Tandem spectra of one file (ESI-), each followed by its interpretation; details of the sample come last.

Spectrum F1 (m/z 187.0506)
(159.0555, 1000) <C9H7N2O->
(187.0506, 132) <precursor>
Assignment: Tentative composition C10H7N2O2-. (p = 0.73). Retention 1.0 min. CE 30.

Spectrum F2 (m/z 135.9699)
(79.9561, 18)
(80.9640, 122) <HO3S->
(105.9593, 42) <CNO3S->
(135.9700, 1000) <precursor>
Assignment: Ion C2H2NO4S-, likely [M-H]- of C2H3NO4S; structure open. (p = 0.98). Retention 1.0 min. CE 30.
Structure candidates for C2H3NO4S [M-H]-, most likely first: isocyanatomethanesulfonic acid, O=C=NCS(=O)(=O)O: 19%; O=C1COS(=O)(=O)N1 (in silico): 5%; not listed: 76%

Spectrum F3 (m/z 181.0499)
(151.0028, 246)
(166.0263, 1000) <C8H6O4-•>
(181.0500, 231) <precursor>
Assignment: Best structure, with high confidence: Syringaldehyde, COc1cc(C=O)cc(OC)c1O (C9H10O4, [M-H]-). Class: Phenols. (p = 0.91). Retention 1.0 min. CE 30.
Structure candidates for C9H10O4 [M-H]-, most likely first: Syringaldehyde, COc1cc(C=O)cc(OC)c1O: 91%; 3,4-Dimethoxy-5-hydroxybenzaldehyde, COc1cc(C=O)cc(O)c1OC: 3%; not listed: 6%

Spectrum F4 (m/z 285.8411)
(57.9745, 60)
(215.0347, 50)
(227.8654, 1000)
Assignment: Not annotated. Retention 1.1 min. CE 30.

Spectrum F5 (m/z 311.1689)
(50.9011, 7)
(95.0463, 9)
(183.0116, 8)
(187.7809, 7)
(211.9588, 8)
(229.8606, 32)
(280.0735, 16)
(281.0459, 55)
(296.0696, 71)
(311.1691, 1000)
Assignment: No confident match or formula. Retention 1.1 min. CE 30.

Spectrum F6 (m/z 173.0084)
(59.0125, 634) <C2H3O2->
(71.0125, 171) <C3H3O2->
(72.9918, 106) <C2HO3->
(89.0232, 248) <C3H5O3->
(99.0076, 63) <C4H3O3->
(117.0182, 1000) <C4H5O4->
Assignment: Tentative composition C6H5O6-. This ion alone may not settle the call. (p = 0.82). Retention 1.2 min. CE 30.

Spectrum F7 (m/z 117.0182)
(59.0125, 1000) <C2H3O2->
(71.0126, 96) <C3H3O2->
(72.9918, 45) <C2HO3->
(89.0232, 51) <C3H5O3->
(99.9249, 67)
(117.0183, 49) <precursor>
Assignment: Composition C4H5O4-; not identified further. (p = 0.91). Retention 1.2 min. CE 30.

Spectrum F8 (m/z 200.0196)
(59.0125, 134) <C2H3O2->
(71.0126, 59) <C3H3O2->
(72.9918, 1000) <C2HO3->
(85.0281, 55) <C4H5O2->
(89.0232, 81)
(99.0076, 575) <C4H3O3->
(115.0026, 113) <C4H3O4->
(117.0182, 514) <C4H5O4->
(162.8383, 175)
(164.8354, 171)
Assignment: Best formula C7H7NO6 as [M-H]-; not identified further. Retention 1.2 min. CE 30.

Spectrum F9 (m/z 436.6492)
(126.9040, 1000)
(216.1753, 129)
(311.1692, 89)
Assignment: Unassigned. Retention 1.2 min. CE 30.

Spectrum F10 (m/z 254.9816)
(71.0126, 40) <C3H3O2->
(115.0026, 160) <C4H3O4->
(126.9039, 53)
(175.0240, 1000) <C6H7O6->
(254.9818, 280) <precursor>
Assignment: Ion C6H7O9S-, likely [M-H]- of C6H8O9S; structure open. (p = 0.99). Retention 1.2 min. CE 30.
Structure candidates for C6H8O9S [M-H]-, most likely first: ascorbic acid 2-sulfate, O=C1OC(C(O)CO)C(O)=C1OS(=O)(=O)O: 26%; Ascorbic acid 3-sulfate, O=C1OC(C(O)CO)C(OS(=O)(=O)O)=C1O: 8%; not listed: 66%

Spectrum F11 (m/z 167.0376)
(96.9589, 707) <HO4S->
(152.0106, 176)
(167.0375, 1000) <precursor>
Assignment: Ion C5H11O4S-, likely [M-H]- of C5H12O4S; structure open. Class: Organic sulfuric acids and derivatives. (p = 1.00). Retention 1.2 min. CE 30.

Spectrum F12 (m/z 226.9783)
(68.9945, 432) <CF3->
(99.9244, 41)
(112.9845, 1000) <C2F3O2->
(126.9037, 63)
(139.1117, 78)
(213.0563, 83)
Assignment: Composition C4HF6O4-; not identified further. (p = 0.96). Retention 1.3 min. CE 30.

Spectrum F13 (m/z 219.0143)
(57.0333, 325) <C3H5O->
(67.0177, 41) <C4H3O->
(71.0125, 359) <C3H3O2->
(73.0282, 126) <C3H5O2->
(83.0126, 156) <C4H3O2->
(85.0282, 174) <C4H5O2->
(99.0076, 1000) <C4H3O3->
(111.0076, 374) <C5H3O3->
(129.0183, 503) <C5H5O4->
(173.0085, 53) <C6H5O6->
Assignment: Composition C7H7O8-; not identified further. (p = 0.99). Retention 1.3 min. CE 30.

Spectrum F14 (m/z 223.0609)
(149.0235, 233) <C8H5O3->
(152.0106, 103) <C7H4O4-•>
(163.0395, 76) <C9H7O3- coumarate>
(164.0471, 450) <C9H8O3-•>
(169.0500, 52) <C8H9O4->
(179.0707, 147) <C10H11O3->
(193.0138, 216) <C9H5O5->
(208.0374, 1000) <C10H8O5-•>
(223.0611, 616) <precursor>
Assignment: C11H12O5, seen as [M-H]-. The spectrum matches Sinapic acid, COc1cc(C=CC(=O)O)cc(OC)c1O (MSI level 2). Regioisomers cannot be ruled out by MS2. Retention 1.3 min. CE 30.

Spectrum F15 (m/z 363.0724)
(83.0126, 117) <C4H3O2->
(111.0076, 185) <C5H3O3->
(139.0027, 673)
(156.0056, 269) <C6H4O5-•>
(157.0133, 1000) <C6H5O5->
(319.0825, 40)
(363.0726, 106) <precursor>
Assignment: Ion C17H15O9-, likely [M-H]- of C17H16O9; structure open. Class: Cinnamic acids and derivatives. (p = 0.97). Retention 1.3 min. CE 30.
Structure candidates for C17H16O9 [M-H]-, most likely first: COc1cc(C=CC(=O)Oc2cc(O)c(O)c(O)c2O)cc(OC)c1O (in silico): 7%; COc1cc(C=CC(=O)Oc2c(O)cc(O)c(O)c2O)cc(OC)c1O (in silico): 6%; COc1cc(C=CC(=O)Oc2coc(CO)c(O)c2=O)cc(OC)c1O (in silico): 4%; not listed: 83%

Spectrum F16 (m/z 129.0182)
(55.0177, 154) <C3H3O->
(57.0333, 654) <C3H5O->
(67.0176, 1000) <C4H3O->
(85.0280, 126) <C4H5O2->
Assignment: Composition C5H5O4-; not identified further. (p = 1.00). Retention 1.3 min. CE 30.

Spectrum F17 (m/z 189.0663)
(59.0125, 94) <C2H3O2->
(60.9918, 122)
(71.0125, 55) <C3H3O2->
(87.0075, 29)
(99.0077, 31)
(115.0026, 120)
(131.0367, 66)
(144.0446, 93) <C9H6NO->
(146.0602, 669) <C9H8NO->
(171.0555, 30) <C10H7N2O->
(172.0397, 396) <C10H6NO2->
(189.0664, 1000) <precursor>
Assignment: Ion C10H9N2O2-, likely [M-H]- of C10H10N2O2; structure open. Class: Indoles and derivatives. (p = 0.92). Retention 1.3 min. CE 30.
Structure candidates for C10H10N2O2 [M-H]-, most likely first: 2-(2-hydroxy-1H-indol-3-yl)acetamide, NC(=O)Cc1c(O)[nH]c2ccccc12: 27%; 2-(4-hydroxy-1H-indol-3-yl)acetamide, NC(=O)Cc1c[nH]c2cccc(O)c12: 17%; 2-(1-hydroxyindol-3-yl)acetamide, NC(=O)Cc1cn(O)c2ccccc12: 4%; 2-(5-hydroxy-1H-indol-3-yl)acetamide, NC(=O)Cc1c[nH]c2ccc(O)cc12: 4%; NC(=O)Cc1c[nH]c2c(O)cccc12 (in silico): 3%; not listed: 45%

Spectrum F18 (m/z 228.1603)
(167.1433, 173) <C11H19O->
(184.1702, 17) <C11H22NO->
(210.1496, 41) <C12H20NO2->
(211.1336, 269) <C12H19O3->
(212.9230, 33)
(228.1603, 1000) <precursor>
Assignment: Ion C12H22NO3-, likely [M-H]- of C12H23NO3; structure open. (p = 0.99). Retention 1.3 min. CE 30.
Structure candidates for C12H23NO3 [M-H]-, most likely first: 12-amino-12-oxododecanoic acid, NC(=O)CCCCCCCCCCC(=O)O (in silico): 12%; not listed: 88%

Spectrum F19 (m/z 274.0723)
(72.9918, 126) <C2HO3->
(113.9947, 1000) <C4H2O4-•>
(115.0025, 120) <C4H3O4->
(116.0494, 99) <C8H6N->
(130.0653, 65) <C9H8N->
(142.0652, 186) <C10H8N->
(144.0808, 79) <C10H10N->
(156.0446, 67) <C10H6NO->
(157.0524, 150) <C10H7NO-•>
(170.0603, 273) <C11H8NO->
(171.0682, 100)
(174.0556, 69) <C10H8NO2->
(198.0555, 442) <C12H8NO2->
(199.0632, 84)
(214.0507, 116) <C12H8NO3->
(215.0584, 228) <C12H9NO3-•>
(242.0459, 93)
(243.0536, 144)
Assignment: Composition C14H12NO5-; not identified further. (p = 0.92). Retention 1.3 min. CE 30.

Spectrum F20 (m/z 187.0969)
(97.0646, 44) <C6H9O->
(125.0961, 1000) <C8H13O->
(187.0969, 736) <precursor>
Assignment: Neutral formula C9H16O4 ([M-H]-); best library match Azelaic acid, SMILES O=C(O)CCCCCCCC(=O)O. Shorthand FA 9:1;O2. (Fatty Acyls). Retention 1.4 min. CE 30.

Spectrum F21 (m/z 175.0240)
(59.0125, 197) <C2H3O2->
(71.0125, 293) <C3H3O2->
(87.0075, 370) <C3H3O3->
(115.0025, 1000) <C4H3O4->
(175.0240, 406) <precursor>
Assignment: Level 2: Ascorbic acid | C6H8O6 | [M-H]- | O=C1OC(C(O)CO)C(O)=C1O Ambiguous: OCC(O)c1oc(O)c(O)c1O fits too. Compound class: Organoheterocyclic compounds / Dihydrofurans. Retention 1.4 min. CE 30.

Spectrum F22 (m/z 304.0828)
(71.0125, 72) <C3H3O2->
(83.0126, 76) <C4H3O2->
(99.0076, 121) <C4H3O3->
(113.9947, 221) <C4H2O4-•>
(115.0025, 1000) <C4H3O4->
(116.0494, 886) <C8H6N->
(139.0027, 127)
(142.0653, 112) <C10H8N->
(157.0133, 264) <C6H5O5->
(158.0603, 77) <C10H8NO->
(175.0240, 566) <C6H7O6->
(186.0554, 148) <C11H8NO2->
(188.0709, 128) <C11H10NO2->
(204.0661, 108) <C11H10NO3->
(216.0663, 65) <C12H10NO3->
(224.0712, 75) <C14H10NO2->
(242.0823, 110)
(244.0614, 293)
Assignment: Composition C15H14NO6-; not identified further. Class: Indoles and derivatives. (p = 0.99). Retention 1.4 min. CE 30.

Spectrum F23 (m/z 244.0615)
(59.0125, 105) <C2H3O2->
(71.0125, 135) <C3H3O2->
(87.0075, 101) <C3H3O3->
(113.9947, 385) <C4H2O4-•>
(115.0025, 1000) <C4H3O4->
(116.0494, 411) <C8H6N->
(130.0651, 61) <C9H8N->
(142.0652, 647) <C10H8N->
(144.0809, 363) <C10H10N->
(154.0653, 86) <C11H8N->
(156.0446, 109) <C10H6NO->
(158.0603, 67) <C10H8NO->
(170.0603, 87) <C11H8NO->
(172.0759, 122) <C11H10NO->
(186.0554, 813) <C11H8NO2->
(188.0711, 152) <C11H10NO2->
(216.0663, 75) <C12H10NO3->
(244.0616, 297) <precursor>
Assignment: Composition C13H10NO4-; not identified further. Class: Indoles and derivatives. (p = 0.99). Retention 1.4 min. CE 30.

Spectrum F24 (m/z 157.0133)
(83.0126, 604) <C4H3O2->
(85.0284, 87) <C4H5O2->
(111.0077, 973) <C5H3O3->
(113.0595, 219)
(139.0026, 1000)
(157.0137, 82) <precursor>
Assignment: Composition C6H5O5-; not identified further. (p = 0.95). Retention 1.4 min. CE 30.

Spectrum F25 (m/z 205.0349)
(59.0125, 536) <C2H3O2->
(71.0126, 640) <C3H3O2->
(72.9919, 296) <C2HO3->
(73.0282, 93) <C3H5O2->
(75.0074, 314) <C2H3O3->
(87.0075, 272) <C3H3O3->
(99.0075, 299) <C4H3O3->
(111.0074, 111) <C5H3O3->
(115.0026, 1000) <C4H3O4->
(117.0182, 125) <C4H5O4->
(124.9872, 90)
(127.0025, 101) <C5H3O4->
(129.0183, 113) <C5H5O4->
(142.9978, 304) <C5H3O5->
(145.0135, 183) <C5H5O5->
(154.9977, 184)
(175.0236, 104) <C6H7O6->
(190.0271, 110)
Assignment: Composition C7H9O7-; not identified further. (p = 1.00). Retention 1.4 min. CE 30.

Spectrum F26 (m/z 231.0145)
(59.0125, 55) <C2H3O2->
(71.0125, 103) <C3H3O2->
(72.9918, 1000) <C2HO3->
(83.0127, 54) <C4H3O2->
(87.0075, 99) <C3H3O3->
(113.0231, 43) <C5H5O3->
(115.0026, 347) <C4H3O4->
(175.0241, 556) <C6H7O6->
(203.0196, 112)
Assignment: Composition C8H7O8-; not identified further. (p = 0.99). Retention 1.4 min. CE 30.

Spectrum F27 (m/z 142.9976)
(53.0019, 104) <C3HO->
(71.0126, 293) <C3H3O2->
(87.0075, 71) <C3H3O3->
(96.9917, 78) <C4HO3->
(112.9867, 174) <C4HO4->
(115.0028, 20) <C4H3O4->
(124.9868, 368)
(140.9821, 97)
(142.9977, 1000) <precursor>
Assignment: Composition C5H3O5-; not identified further. (p = 1.00). Retention 1.4 min. CE 30.

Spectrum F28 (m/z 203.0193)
(59.0125, 224) <C2H3O2->
(71.0126, 345) <C3H3O2->
(83.0126, 85) <C4H3O2->
(85.0282, 81) <C4H5O2->
(87.0076, 383) <C3H3O3->
(103.0025, 61) <C3H3O4->
(113.0235, 48) <C5H5O3->
(115.0026, 1000) <C4H3O4->
(175.0242, 593) <C6H7O6->
Assignment: Composition C7H7O7-; not identified further. (p = 0.99). Retention 1.4 min. CE 30.

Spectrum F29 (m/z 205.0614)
(134.0601, 79) <C8H8NO->
(147.0316, 152) <C8H5NO2-•>
(160.0395, 344) <C9H6NO2->
(162.0552, 1000) <C9H8NO2->
(188.0347, 247) <C10H6NO3->
(205.0614, 869) <precursor>
Assignment: Ion C10H9N2O3-, likely [M-H]- of C10H10N2O3; structure open. (p = 0.94). Retention 1.5 min. CE 30.
Structure candidates for C10H10N2O3 [M-H]-, most likely first: 2-[(3R)-2,4-dihydroxy-3H-indol-3-yl]acetamide, NC(=O)CC1C(=O)Nc2cccc(O)c21: 11%; 2-(4-hydroxy-2-oxo-1,3-dihydroindol-5-yl)acetamide, NC(=O)Cc1ccc2c(c1O)CC(=O)N2: 4%; not listed: 85%

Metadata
Organism or sample type: Arabidopsis thaliana
Acquired on: Thermo Q Exactive HF hybrid Orbitrap
Run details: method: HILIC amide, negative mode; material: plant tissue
Project: Arabidopsis Nit1 knockout metabolomics
Repository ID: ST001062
